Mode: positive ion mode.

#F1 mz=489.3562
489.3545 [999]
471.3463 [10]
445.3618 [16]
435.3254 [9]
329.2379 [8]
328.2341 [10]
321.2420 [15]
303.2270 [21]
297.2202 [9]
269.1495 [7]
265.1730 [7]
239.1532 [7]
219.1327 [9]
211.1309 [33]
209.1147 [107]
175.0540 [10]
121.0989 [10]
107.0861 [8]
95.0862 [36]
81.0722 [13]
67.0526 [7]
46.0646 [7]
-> The ion is C28H50NaO5+. This ion alone may not settle the call.
Peaks: m/z 489.3545 precursor | m/z 321.2420 C20H33O3+ (loss of C8H17NaO2) | m/z 211.1309 C10H20NaO3+ | m/z 209.1147 C10H18NaO3+ | m/z 107.0861 C8H11+ | m/z 95.0862 C7H11+

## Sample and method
Source: Homo sapiens
Instrument: 6545 Q-TOF LC/MS
This injection: dose: 15 uL injection
Project: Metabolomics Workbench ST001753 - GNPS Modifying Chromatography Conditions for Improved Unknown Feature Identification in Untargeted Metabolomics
Tags: GNPS
